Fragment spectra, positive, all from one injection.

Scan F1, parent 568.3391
184.0733;999 (C5H15NO4P+),104.1074;905 (C5H14NO+),86.0970;375 (C5H12N+),125.0000;210 (C2H6O4P+),369.3555;210,
185.0770;202,105.1107;165,102.0918;144 (C5H12NO+),312.2980;123,123.1171;93 (C9H15+),
538.2359;91,311.2944;85 (C20H39O2+),81.0704;85 (C6H9+),368.3526;84 (C23H46NO2+),551.3356;79,
87.1002;67,127.0727;47,84.0812;38
Call: Lipid: LPC 22:6 (C30H50NO7P, [M+H]+). Double-bond position and branching are not determined. Eluted at 723 s.

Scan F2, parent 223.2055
141.1274;999 (C9H17O+ (loss of C6H10)),81.0705;616 (C6H9+),223.2056;467 (C15H27O+ (precursor)),95.0860;273 (C7H11+),123.1170;185 (C9H15+),
85.1017;172 (C6H13+),113.0964;148 (C7H13O+),121.1014;128 (C9H13+),93.0704;91 (C7H9+),79.0548;87 (C6H7+),
83.0861;77 (C6H11+),97.1016;71 (C7H13+),135.1169;62 (C10H15+ (loss of C5H12O)),109.1015;55 (C8H13+),107.0859;52 (C8H11+),
205.1950;34
Call: Composition C15H27O+; not identified further. Eluted at 720 s.

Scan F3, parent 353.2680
353.2673;999 (C21H37O4+ (precursor)),95.0860;697 (C7H11+),81.0705;645 (C6H9+),109.1015;417 (C8H13+),183.1380;332,
93.0704;323 (C7H9+),107.0859;305 (C8H11+),121.1014;273 (C9H13+),261.2212;261 (C18H29O+ (loss of C3H8O3)),71.0862;257,
135.1169;249 (C10H15+),79.0548;232 (C6H7+),279.2318;212,83.0861;198 (C6H11+),251.2368;182,
169.1585;167,97.1017;167 (C7H13+),105.0703;159 (C8H9+)
Call: C21H36O4, [M+H]+: MG 18:3 or an isomer (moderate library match). Double-bond position and branching are not determined. Compound class: monoacylglycerol. Eluted at 740 s.

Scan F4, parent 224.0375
120.0446;999 (C7H6NO+),224.0375;962 (C10H10NO3S+ (precursor)),178.0320;614 (C9H8NOS+ (loss of CH2O2)),86.9904;77 (C3H3OS+),105.0008;55 (C3H5O2S+)
Call: Dihydroaeruginoic acid, O=C(O)C1CSC(c2ccccc2O)=N1; C10H9NO3S, [M+H]+. No standard was run. Eluted at 718 s.
Structure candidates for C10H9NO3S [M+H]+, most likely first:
- Dihydroaeruginoic acid, O=C(O)C1CSC(c2ccccc2O)=N1 0.93
- other 0.07

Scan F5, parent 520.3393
184.0735;999 (C5H15NO4P+),104.1074;887 (C5H14NO+),86.0970;398 (C5H12N+),119.0494;350 (C8H7O+),185.0774;215,
105.1107;207,125.0001;173 (C2H6O4P+),477.2662;154,503.3323;132,437.2907;130,
87.1001;94,95.0862;93 (C7H11+),136.0529;89,81.0706;82 (C6H9+),109.1017;66 (C8H13+),
107.0861;59 (C8H11+),105.0703;55 (C8H9+),95.0496;55 (C6H7O+)
Call: lysophosphatidylcholine; LPC 18:2; C26H50NO7P; [M+H]+. Double-bond position and branching are not determined. Eluted at 739 s.

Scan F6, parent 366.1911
138.0186;999 (C6H4NO3+),366.1907;519 (C19H28NO6+ (precursor)),242.1022;445 (C11H16NO5+),234.1124;443 (C13H16NO3+),138.0913;424 (C8H12NO+),
156.0291;417 (C6H6NO4+),320.1855;401 (C18H26NO4+ (loss of CH2O2)),123.0806;382 (C8H11O+),95.0860;217 (C7H11+),252.0865;201 (C12H14NO5+),
270.0969;198,348.1803;172,154.0498;141 (C7H8NO3+),81.0341;129 (C5H5O+),198.1124;124 (C10H16NO3+),
112.0396;75 (C5H6NO2+),224.0917;72 (C11H14NO4+),93.0704;63 (C7H9+)
Call: Likely formula C19H27NO6 ([M+H]+, ion C19H28NO6+). Eluted at 718 s.
Structure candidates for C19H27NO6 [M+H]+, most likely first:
- Harzianic acid, CCCC=CC=CC(O)=C1C(=O)C(CC(O)(C(=O)O)C(C)C)N(C)C1=O 0.45
- other 0.55

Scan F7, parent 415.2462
119.0858;999 (C9H11+),161.0961;493 (C11H13O+),105.0703;348 (C8H9+),95.0860;346 (C7H11+),95.0497;345 (C6H7O+),
107.0860;321 (C8H11+),133.1013;295 (C10H13+),93.0704;279 (C7H9+),109.1015;272 (C8H13+),109.0651;264 (C7H9O+),
145.1012;233 (C11H13+),81.0705;232 (C6H9+),123.0808;228 (C8H11O+),121.0650;178 (C8H9O+),91.0548;167 (C7H7+),
415.2428;163,121.1015;159 (C9H13+),219.1378;159
Call: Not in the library, but it fragments like Atranone B (COC1=C(C(C)C)C2CC=C(C)C3OC(C)(O)C4C(=O)OC(=C(C)CCC2(C)OC1=O)C34) offset by -31.9898 = -O2. (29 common, 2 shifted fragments) That gives C25H34O5 ([M+H]+). The scaffold is a hypothesis. Eluted at 744 s.

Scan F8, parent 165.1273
165.1275;999 (C11H17O+ (precursor)),107.0860;783 (C8H11+ (loss of C3H6O)),109.0652;393 (C7H9O+ (loss of C4H8)),123.0807;262 (C8H11O+ (loss of C3H6)),95.0861;250 (C7H11+ (loss of C4H6O)),
109.1016;214 (C8H13+ (loss of C3H4O)),93.0704;189 (C7H9+ (loss of C4H8O)),81.0705;171 (C6H9+ (loss of C5H8O)),119.0858;154 (C9H11+ (loss of C2H6O)),111.0808;128 (C7H11O+ (loss of C4H6)),
105.0703;116 (C8H9+ (loss of C3H8O)),123.1171;84 (C9H15+ (loss of C2H2O)),147.1169;78 (C11H15+ (loss of H2O)),91.0548;74 (C7H7+ (loss of C4H10O)),137.1327;73 (C10H17+ (loss of CO)),
121.1015;71 (C9H13+ (loss of C2H4O)),95.0497;47 (C6H7O+ (loss of C5H10)),79.0549;44 (C6H7+ (loss of C5H10O))
Call: Composition C11H17O+; not identified further. Eluted at 758 s.

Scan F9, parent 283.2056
95.0860;999 (C7H11+),109.1015;779 (C8H13+),133.1011;779 (C10H13+),171.1167;727 (C13H15+),267.2097;725,
81.0705;680 (C6H9+),119.0857;650 (C9H11+),159.1163;622 (C12H15+),145.1014;613 (C11H13+),173.1324;599 (C13H17+),
105.0701;593 (C8H9+),185.1330;592 (C14H17+ (loss of C6H10O)),121.1013;569 (C9H13+),93.0703;536 (C7H9+),107.0859;530 (C8H11+),
131.0854;525 (C10H11+),157.1014;458 (C12H13+),215.1441;432 (C15H19O+ (loss of C5H8))
Call: Composition C20H27O+; not identified further. Eluted at 719 s.

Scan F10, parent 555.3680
93.0704;999 (C7H9+),137.0963;887 (C9H13O+),95.0861;808 (C7H11+),83.0498;745 (C5H7O+),107.0860;658 (C8H11+),
119.0858;631 (C9H11+),121.0650;620 (C8H9O+),163.1117;618 (C11H15O+),127.0393;606 (C6H7O3+),187.1118;562 (C13H15O+),
81.0705;518 (C6H9+),105.0703;490 (C8H9+),141.0910;462 (C8H13O2+),121.1015;443 (C9H13+),133.1013;430 (C10H13+),
145.1012;420 (C11H13+),91.0548;412 (C7H7+),109.0653;383 (C7H9O+)
Call: Composition C34H51O6+; not identified further. Eluted at 752 s.

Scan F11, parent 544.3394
184.0734;999 (C5H15NO4P+),185.0770;226,86.0970;219 (C5H12N+),125.0000;154 (C2H6O4P+),104.1073;59 (C5H14NO+),
87.1003;47
Call: LPC 20:4, C28H50NO7P, [M+H]+; lysophosphatidylcholine by its class-specific fragments. Eluted at 721 s.

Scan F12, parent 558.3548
184.0735;999 (C5H15NO4P+),86.0970;218 (C5H12N+),185.0770;205,125.0001;144 (C2H6O4P+),104.1075;101 (C5H14NO+),
87.1004;45
Call: LPC 21:4, C29H52NO7P, [M+H]+; lysophosphatidylcholine by its class-specific fragments. Double-bond position and branching are not determined. Eluted at 755 s.

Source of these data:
Organism listed for the study: Streptomyces
Acquired on: Q Exactive
This injection: extract: methanol
Dataset: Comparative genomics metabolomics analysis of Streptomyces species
